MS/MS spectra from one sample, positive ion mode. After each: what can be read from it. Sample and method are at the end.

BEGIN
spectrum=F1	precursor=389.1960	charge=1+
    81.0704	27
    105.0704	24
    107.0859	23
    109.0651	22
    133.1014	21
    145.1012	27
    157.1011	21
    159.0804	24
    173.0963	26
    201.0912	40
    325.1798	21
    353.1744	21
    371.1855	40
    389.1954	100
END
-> Fragments: 201.0912 C13H13O2+, 173.0963 C12H13O+, 159.0804 C11H11O+, 81.0704 C6H9+. Composition C22H29O6+; not identified further. (p = 0.99). tR 8.7 min.

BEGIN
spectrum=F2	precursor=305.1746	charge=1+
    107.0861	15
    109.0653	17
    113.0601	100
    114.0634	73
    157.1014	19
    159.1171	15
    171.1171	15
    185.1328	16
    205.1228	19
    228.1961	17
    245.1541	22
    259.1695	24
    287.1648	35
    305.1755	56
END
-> Fragment formulas: 287.1648 C18H23O3+, 259.1695 C17H23O2+, 245.1541 C16H21O2+, 205.1228 C13H17O2+, 157.1014 C12H13+, 113.0601 C6H9O2+. Composition C18H25O4+; not identified further. (p = 0.99). tR 8.6 min.

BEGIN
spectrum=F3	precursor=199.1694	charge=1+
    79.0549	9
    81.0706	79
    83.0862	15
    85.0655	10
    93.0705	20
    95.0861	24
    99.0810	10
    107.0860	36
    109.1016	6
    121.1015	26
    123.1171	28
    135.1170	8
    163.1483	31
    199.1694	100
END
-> Composition C12H23O2+; not identified further. (p = 1.00). tR 8.7 min.

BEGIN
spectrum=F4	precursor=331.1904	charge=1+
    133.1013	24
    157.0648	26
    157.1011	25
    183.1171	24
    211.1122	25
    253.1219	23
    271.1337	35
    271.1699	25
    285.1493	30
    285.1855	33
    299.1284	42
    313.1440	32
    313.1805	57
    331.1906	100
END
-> Fragment formulas: 313.1805 C20H25O3+, 271.1337 C17H19O3+. Composition C20H27O4+; not identified further. (p = 0.99). tR 8.6 min.

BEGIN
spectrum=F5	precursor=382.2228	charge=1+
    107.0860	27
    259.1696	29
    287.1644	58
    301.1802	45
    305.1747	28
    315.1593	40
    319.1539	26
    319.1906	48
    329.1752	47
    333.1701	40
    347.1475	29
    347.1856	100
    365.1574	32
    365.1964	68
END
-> C20H32NO6+; most likely C20H28O6 as [M+NH4]+. No structure assigned. (p = 0.98). tR 8.7 min.

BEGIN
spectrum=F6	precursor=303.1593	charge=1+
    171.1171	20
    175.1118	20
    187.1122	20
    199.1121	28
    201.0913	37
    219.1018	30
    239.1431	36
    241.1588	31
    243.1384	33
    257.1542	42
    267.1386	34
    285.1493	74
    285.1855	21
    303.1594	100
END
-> Main product ions: 285.1493 C18H21O3+, 257.1542 C17H21O2+, 239.1431 C17H19O+, 201.0913 C13H13O2+. Composition C18H23O4+; not identified further. (p = 1.00). tR 8.6 min.

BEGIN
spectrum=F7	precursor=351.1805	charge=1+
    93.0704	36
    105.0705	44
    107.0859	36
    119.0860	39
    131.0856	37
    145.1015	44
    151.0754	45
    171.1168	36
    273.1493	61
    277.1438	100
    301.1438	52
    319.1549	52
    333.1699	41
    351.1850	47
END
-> Composition C19H27O6+; not identified further. (p = 0.99). tR 8.6 min.

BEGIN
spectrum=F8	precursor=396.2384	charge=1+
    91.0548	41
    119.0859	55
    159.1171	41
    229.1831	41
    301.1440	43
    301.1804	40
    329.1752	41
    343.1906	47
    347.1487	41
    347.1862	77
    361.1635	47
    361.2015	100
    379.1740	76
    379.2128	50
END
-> Composition C21H34NO6+; not identified further. (p = 1.00). tR 8.6 min.

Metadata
Source given for the study: environmental samples
Acquired on: Q Exactive
Study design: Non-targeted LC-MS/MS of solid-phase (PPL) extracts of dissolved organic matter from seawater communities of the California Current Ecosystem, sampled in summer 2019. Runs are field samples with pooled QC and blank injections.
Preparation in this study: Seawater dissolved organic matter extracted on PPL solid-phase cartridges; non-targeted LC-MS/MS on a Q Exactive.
Extract: PPL solid-phase extraction
Setting: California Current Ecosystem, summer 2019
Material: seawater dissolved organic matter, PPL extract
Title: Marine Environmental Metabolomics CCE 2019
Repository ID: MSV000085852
